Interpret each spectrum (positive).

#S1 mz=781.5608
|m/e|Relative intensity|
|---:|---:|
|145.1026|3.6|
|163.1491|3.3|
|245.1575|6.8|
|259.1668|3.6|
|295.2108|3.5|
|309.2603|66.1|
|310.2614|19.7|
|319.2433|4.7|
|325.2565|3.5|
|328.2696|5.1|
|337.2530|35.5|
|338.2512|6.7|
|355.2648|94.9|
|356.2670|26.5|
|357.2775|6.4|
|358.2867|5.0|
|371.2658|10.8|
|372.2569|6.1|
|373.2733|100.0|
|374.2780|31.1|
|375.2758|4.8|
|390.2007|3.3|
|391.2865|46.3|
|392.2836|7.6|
The ion is C48H77O8+. Observed at 361 s.
Peaks:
  309.2603 = C23H33+
  319.2433 = C24H31+
  337.2530 = C24H33O+
  355.2648 = C24H35O2+
  373.2733 = C24H37O3+
  391.2865 = C24H39O4+

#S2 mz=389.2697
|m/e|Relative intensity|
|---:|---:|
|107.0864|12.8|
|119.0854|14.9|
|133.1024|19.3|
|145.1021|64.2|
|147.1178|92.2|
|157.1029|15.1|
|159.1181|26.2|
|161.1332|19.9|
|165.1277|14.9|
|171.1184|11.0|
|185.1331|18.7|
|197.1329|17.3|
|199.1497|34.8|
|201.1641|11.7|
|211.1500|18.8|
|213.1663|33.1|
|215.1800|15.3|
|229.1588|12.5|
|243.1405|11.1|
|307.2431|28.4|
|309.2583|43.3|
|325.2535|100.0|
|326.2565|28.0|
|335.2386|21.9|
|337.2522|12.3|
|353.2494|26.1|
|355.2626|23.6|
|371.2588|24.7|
The ion is C24H37O4+. Likely class: Steroids and steroid derivatives. Observed at 362 s.
Peaks:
  107.0864 = C8H11+
  119.0854 = C9H11+
  133.1024 = C10H13+
  145.1021 = C11H13+
  147.1178 = C11H15+
  157.1029 = C12H13+
  159.1181 = C12H15+
  161.1332 = C12H17+
  165.1277 = C11H17O+
  171.1184 = C13H15+
  185.1331 = C14H17+
  197.1329 = C15H17+
  199.1497 = C15H19+
  201.1641 = C15H21+
  211.1500 = C16H19+
  213.1663 = C16H21+
  215.1800 = C16H23+
  229.1588 = C16H21O+
  243.1405 = C16H19O2+
  307.2431 = C23H31+
  309.2583 = C23H33+
  325.2535 = C23H33O+
  335.2386 = C24H31O+
  353.2494 = C24H33O2+
  371.2588 = C24H35O3+

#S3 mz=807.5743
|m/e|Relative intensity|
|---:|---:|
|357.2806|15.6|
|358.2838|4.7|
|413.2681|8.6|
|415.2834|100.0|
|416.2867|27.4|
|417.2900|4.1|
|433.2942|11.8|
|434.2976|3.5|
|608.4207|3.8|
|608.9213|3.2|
The ion is C48H80NaO8+. Observed at 378 s.

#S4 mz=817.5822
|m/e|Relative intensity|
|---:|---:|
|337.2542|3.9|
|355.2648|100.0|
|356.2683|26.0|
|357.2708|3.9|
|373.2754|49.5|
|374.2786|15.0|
The ion is C48H81O10+. Observed at 334 s.
Structure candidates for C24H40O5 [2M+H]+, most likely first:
  cholic acid, CC(CCC(=O)O)C1CCC2C3C(O)CC4CC(O)CCC4(C)C3CC(O)C12C, p=0.30
  none of these, p=0.70
Peaks:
  355.2648 = C24H35O2+
  373.2754 = C24H37O3+

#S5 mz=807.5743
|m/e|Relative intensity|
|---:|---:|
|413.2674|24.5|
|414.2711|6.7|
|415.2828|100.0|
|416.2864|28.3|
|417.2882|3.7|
The ion is C48H80NaO8+. Observed at 356 s.
Peaks:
  415.2828 = C24H40NaO4+

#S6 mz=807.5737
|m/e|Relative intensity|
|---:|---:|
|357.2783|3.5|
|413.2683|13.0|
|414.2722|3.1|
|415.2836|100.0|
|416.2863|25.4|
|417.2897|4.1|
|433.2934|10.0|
The ion is C48H80NaO8+. Observed at 382 s.

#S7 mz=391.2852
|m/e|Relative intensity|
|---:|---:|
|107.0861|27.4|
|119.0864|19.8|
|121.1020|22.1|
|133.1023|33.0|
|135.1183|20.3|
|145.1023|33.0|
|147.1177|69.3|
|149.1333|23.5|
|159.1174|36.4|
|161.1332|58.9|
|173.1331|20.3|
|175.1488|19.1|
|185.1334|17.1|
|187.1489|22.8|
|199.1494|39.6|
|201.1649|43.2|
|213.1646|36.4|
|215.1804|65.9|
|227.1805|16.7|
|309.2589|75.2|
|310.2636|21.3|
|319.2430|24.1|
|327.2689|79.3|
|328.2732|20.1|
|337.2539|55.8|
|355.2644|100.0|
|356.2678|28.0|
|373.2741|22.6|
C24H38O4, seen as [M+H]+. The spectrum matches 12-Ketolithocholic acid, CC(CCC(=O)O)C1CCC2C3CCC4CC(O)CCC4(C)C3CC(=O)C12C (MSI level 2). Observed at 346 s.
Peaks:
  107.0861 = C8H11+
  119.0864 = C9H11+
  121.1020 = C9H13+
  133.1023 = C10H13+
  135.1183 = C10H15+
  145.1023 = C11H13+
  147.1177 = C11H15+
  149.1333 = C11H17+
  159.1174 = C12H15+
  161.1332 = C12H17+
  173.1331 = C13H17+
  175.1488 = C13H19+
  185.1334 = C14H17+
  187.1489 = C14H19+
  199.1494 = C15H19+
  201.1649 = C15H21+
  213.1646 = C16H21+
  215.1804 = C16H23+
  227.1805 = C17H23+
  309.2589 = C23H33+
  319.2430 = C24H31+
  327.2689 = C23H35O+
  337.2539 = C24H33O+
  355.2644 = C24H35O2+
  373.2741 = C24H37O3+

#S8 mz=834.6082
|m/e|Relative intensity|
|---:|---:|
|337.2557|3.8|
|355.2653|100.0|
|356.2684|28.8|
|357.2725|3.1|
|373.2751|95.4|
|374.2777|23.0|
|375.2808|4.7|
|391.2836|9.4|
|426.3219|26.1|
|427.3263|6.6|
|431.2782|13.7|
The ion is C48H84NO10+. Likely class: Steroids and steroid derivatives. Observed at 334 s.
Peaks:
  355.2653 = C24H35O2+
  373.2751 = C24H37O3+
  391.2836 = C24H39O4+
  426.3219 = C24H44NO5+

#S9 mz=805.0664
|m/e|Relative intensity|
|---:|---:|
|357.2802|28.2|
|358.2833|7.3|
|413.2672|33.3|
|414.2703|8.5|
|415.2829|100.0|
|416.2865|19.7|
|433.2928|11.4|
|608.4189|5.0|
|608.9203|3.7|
No annotation. Observed at 379 s.

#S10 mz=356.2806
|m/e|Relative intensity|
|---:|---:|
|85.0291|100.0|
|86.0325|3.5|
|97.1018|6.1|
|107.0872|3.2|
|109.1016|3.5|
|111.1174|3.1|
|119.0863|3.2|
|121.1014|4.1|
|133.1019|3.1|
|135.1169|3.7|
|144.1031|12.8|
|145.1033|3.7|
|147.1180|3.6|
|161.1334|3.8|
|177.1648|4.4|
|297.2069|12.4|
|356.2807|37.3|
[M+H]+ of CAR 13:1, C20H37NO4 (rule-based lipid annotation). The chain is known only by its carbons and double bonds. Observed at 346 s.
Peaks:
  85.0291 = C4H5O2+
  97.1018 = C7H13+
  121.1014 = C9H13+
  144.1031 = C7H14NO2+
  177.1648 = C13H21+
  297.2069 = C17H29O4+
  356.2807 = precursor

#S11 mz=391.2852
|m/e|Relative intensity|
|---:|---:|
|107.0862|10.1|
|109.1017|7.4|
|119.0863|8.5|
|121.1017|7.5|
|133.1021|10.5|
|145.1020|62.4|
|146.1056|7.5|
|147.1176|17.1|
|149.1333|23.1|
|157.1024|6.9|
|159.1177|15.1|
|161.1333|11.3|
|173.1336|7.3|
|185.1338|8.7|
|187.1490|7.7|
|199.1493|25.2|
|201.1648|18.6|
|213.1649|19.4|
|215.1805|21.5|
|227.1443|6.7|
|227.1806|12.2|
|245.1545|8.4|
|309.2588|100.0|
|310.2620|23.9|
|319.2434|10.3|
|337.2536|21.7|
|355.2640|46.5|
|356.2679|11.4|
[M+H]+, C24H38O4, CC(CCC(=O)O)C1CCC2C3CCC4CC(O)CCC4(C)C3CC(=O)C12C, 12-Ketolithocholic acid [level 2]. Observed at 357 s.
Peaks:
  107.0862 = C8H11+
  109.1017 = C8H13+
  119.0863 = C9H11+
  121.1017 = C9H13+
  133.1021 = C10H13+
  145.1020 = C11H13+
  147.1176 = C11H15+
  149.1333 = C11H17+
  157.1024 = C12H13+
  159.1177 = C12H15+
  161.1333 = C12H17+
  173.1336 = C13H17+
  185.1338 = C14H17+
  187.1490 = C14H19+
  199.1493 = C15H19+
  201.1648 = C15H21+
  213.1649 = C16H21+
  215.1805 = C16H23+
  227.1806 = C17H23+
  245.1545 = C16H21O2+
  309.2588 = C23H33+
  319.2434 = C24H31+
  337.2536 = C24H33O+
  355.2640 = C24H35O2+

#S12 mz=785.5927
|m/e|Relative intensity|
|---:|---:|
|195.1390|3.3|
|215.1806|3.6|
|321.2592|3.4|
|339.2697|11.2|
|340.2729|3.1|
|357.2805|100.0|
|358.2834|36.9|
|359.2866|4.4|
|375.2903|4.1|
The ion is C48H81O8+. Likely class: Steroids and steroid derivatives. Observed at 377 s.
Peaks:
  339.2697 = C24H35O+
  357.2805 = C24H37O2+
  375.2903 = C24H39O3+

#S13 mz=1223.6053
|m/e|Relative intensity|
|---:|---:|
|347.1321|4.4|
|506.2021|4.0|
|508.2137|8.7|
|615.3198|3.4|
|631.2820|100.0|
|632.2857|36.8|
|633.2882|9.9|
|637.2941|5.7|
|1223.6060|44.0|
No annotation. Observed at 342 s.

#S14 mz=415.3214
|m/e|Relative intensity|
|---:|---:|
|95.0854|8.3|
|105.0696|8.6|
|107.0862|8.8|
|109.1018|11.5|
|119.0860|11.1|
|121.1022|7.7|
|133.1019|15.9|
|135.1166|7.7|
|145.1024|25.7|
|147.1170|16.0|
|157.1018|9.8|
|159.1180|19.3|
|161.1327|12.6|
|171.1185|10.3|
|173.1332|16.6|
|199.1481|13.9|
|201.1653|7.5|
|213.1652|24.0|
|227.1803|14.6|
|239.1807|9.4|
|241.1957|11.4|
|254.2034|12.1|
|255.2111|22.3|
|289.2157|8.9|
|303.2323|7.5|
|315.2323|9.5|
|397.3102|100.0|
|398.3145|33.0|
The ion is C27H43O3+. Likely class: Steroids and steroid derivatives. Observed at 383 s.
Peaks:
  95.0854 = C7H11+
  105.0696 = C8H9+
  107.0862 = C8H11+
  109.1018 = C8H13+
  119.0860 = C9H11+
  121.1022 = C9H13+
  133.1019 = C10H13+
  135.1166 = C10H15+
  145.1024 = C11H13+
  147.1170 = C11H15+
  157.1018 = C12H13+
  159.1180 = C12H15+
  161.1327 = C12H17+
  171.1185 = C13H15+
  173.1332 = C13H17+
  199.1481 = C15H19+
  201.1653 = C15H21+
  213.1652 = C16H21+
  227.1803 = C17H23+
  239.1807 = C18H23+
  241.1957 = C18H25+
  255.2111 = C19H27+
  289.2157 = C19H29O2+
  303.2323 = C20H31O2+
  315.2323 = C21H31O2+
  397.3102 = C27H41O2+

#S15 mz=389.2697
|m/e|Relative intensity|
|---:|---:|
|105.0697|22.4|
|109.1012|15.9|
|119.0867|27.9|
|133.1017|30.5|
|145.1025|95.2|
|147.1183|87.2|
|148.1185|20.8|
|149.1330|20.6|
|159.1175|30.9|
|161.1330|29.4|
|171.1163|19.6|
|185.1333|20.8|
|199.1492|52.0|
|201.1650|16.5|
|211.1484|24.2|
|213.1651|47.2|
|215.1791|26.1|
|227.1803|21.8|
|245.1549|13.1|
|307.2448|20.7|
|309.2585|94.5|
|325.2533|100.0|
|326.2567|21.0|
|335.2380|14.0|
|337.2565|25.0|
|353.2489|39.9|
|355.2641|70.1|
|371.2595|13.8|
The ion is C24H37O4+. Observed at 364 s.
Peaks:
  105.0697 = C8H9+
  109.1012 = C8H13+
  119.0867 = C9H11+
  133.1017 = C10H13+
  145.1025 = C11H13+
  147.1183 = C11H15+
  149.1330 = C11H17+
  159.1175 = C12H15+
  161.1330 = C12H17+
  171.1163 = C13H15+
  185.1333 = C14H17+
  199.1492 = C15H19+
  201.1650 = C15H21+
  211.1484 = C16H19+
  213.1651 = C16H21+
  215.1791 = C16H23+
  227.1803 = C17H23+
  245.1549 = C16H21O2+
  307.2448 = C23H31+
  309.2585 = C23H33+
  325.2533 = C23H33O+
  335.2380 = C24H31O+
  353.2489 = C24H33O2+
  371.2595 = C24H35O3+

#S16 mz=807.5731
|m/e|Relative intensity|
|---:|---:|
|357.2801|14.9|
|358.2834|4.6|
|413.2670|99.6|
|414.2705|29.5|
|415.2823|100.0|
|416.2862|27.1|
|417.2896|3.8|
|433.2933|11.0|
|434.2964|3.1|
The ion is C48H80NaO8+. Observed at 380 s.
Peaks:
  413.2670 = C24H38NaO4+
  415.2823 = C24H40NaO4+

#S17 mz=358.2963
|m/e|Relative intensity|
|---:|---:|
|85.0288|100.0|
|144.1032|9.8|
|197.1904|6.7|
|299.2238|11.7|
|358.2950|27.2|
Lipid: CAR 13:0 (C20H39NO4, [M+H]+). Observed at 362 s.
Peaks:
  85.0288 = C4H5O2+
  144.1032 = C7H14NO2+
  197.1904 = C13H25O+
  299.2238 = C17H31O4+
  358.2950 = precursor

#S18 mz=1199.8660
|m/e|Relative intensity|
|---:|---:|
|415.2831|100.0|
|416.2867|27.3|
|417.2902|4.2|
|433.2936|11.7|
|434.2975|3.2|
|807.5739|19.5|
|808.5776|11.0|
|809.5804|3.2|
Not annotated. Observed at 376 s.

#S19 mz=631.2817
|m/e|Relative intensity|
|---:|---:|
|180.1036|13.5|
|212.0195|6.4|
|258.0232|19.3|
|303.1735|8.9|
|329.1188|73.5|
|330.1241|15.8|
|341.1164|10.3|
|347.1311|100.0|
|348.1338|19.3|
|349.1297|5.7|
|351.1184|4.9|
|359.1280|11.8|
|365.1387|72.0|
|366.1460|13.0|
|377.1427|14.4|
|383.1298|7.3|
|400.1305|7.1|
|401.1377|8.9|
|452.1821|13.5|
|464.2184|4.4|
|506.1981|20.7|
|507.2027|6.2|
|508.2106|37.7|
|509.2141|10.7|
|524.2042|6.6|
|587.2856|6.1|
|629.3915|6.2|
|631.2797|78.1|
Unassigned. Observed at 343 s.

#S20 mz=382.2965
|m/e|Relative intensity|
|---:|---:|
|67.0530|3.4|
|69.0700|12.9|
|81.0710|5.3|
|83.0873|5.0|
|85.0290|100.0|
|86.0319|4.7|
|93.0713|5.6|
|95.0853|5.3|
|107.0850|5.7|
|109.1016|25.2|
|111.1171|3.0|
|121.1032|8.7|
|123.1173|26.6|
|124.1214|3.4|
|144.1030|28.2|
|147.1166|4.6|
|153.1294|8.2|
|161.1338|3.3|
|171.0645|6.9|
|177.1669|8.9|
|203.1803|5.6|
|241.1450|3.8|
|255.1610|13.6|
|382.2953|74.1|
The ion is C22H40NO4+. Observed at 351 s.
Peaks:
  69.0700 = C5H9+
  81.0710 = C6H9+
  85.0290 = C4H5O2+
  93.0713 = C7H9+
  95.0853 = C7H11+
  107.0850 = C8H11+
  109.1016 = C8H13+
  123.1173 = C9H15+
  144.1030 = C7H14NO2+
  147.1166 = C11H15+
  153.1294 = C10H17O+
  203.1803 = C15H23+
  255.1610 = C14H23O4+
  382.2953 = precursor

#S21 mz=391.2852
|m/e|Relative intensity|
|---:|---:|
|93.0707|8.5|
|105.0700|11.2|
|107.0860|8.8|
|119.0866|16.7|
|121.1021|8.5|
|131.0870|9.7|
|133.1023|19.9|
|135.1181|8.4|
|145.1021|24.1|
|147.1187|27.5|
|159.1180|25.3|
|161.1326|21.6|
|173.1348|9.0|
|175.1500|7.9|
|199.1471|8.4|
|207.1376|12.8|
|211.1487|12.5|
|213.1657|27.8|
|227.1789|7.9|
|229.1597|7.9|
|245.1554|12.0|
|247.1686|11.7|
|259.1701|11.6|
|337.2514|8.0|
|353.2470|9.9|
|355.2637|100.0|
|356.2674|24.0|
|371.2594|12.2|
The ion is C24H39O4+. Likely class: Steroids and steroid derivatives. Observed at 331 s.
Peaks:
  93.0707 = C7H9+
  105.0700 = C8H9+
  107.0860 = C8H11+
  119.0866 = C9H11+
  121.1021 = C9H13+
  131.0870 = C10H11+
  133.1023 = C10H13+
  135.1181 = C10H15+
  145.1021 = C11H13+
  147.1187 = C11H15+
  159.1180 = C12H15+
  161.1326 = C12H17+
  175.1500 = C13H19+
  207.1376 = C13H19O2+
  211.1487 = C16H19+
  213.1657 = C16H21+
  227.1789 = C17H23+
  229.1597 = C16H21O+
  245.1554 = C16H21O2+
  247.1686 = C16H23O2+
  259.1701 = C17H23O2+
  337.2514 = C24H33O+
  355.2637 = C24H35O2+

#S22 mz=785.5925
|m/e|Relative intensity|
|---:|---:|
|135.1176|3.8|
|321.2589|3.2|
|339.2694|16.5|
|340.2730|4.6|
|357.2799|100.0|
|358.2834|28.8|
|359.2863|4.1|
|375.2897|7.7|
The ion is C48H81O8+. Likely class: Steroids and steroid derivatives. Observed at 356 s.
Structure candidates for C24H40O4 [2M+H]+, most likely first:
  ChenoDeoxyCholic acid, CC(CCC(=O)O)C1CCC2C3C(O)CC4CC(O)CCC4(C)C3CCC12C, p=0.30
  Hyodeoxycholic acid, CC(CCC(=O)O)C1CCC2C3CC(O)C4CC(O)CCC4(C)C3CCC12C, p=0.06
  none of these, p=0.64
Peaks:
  339.2694 = C24H35O+
  357.2799 = C24H37O2+
  375.2897 = C24H39O3+

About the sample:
Organism or sample type: Acinonyx jubatus
MS platform: maXis
Treatment: original diet (Special Beef)
Method: C18 positive ESI maXis
Health: healthy
Material: feces
Dataset: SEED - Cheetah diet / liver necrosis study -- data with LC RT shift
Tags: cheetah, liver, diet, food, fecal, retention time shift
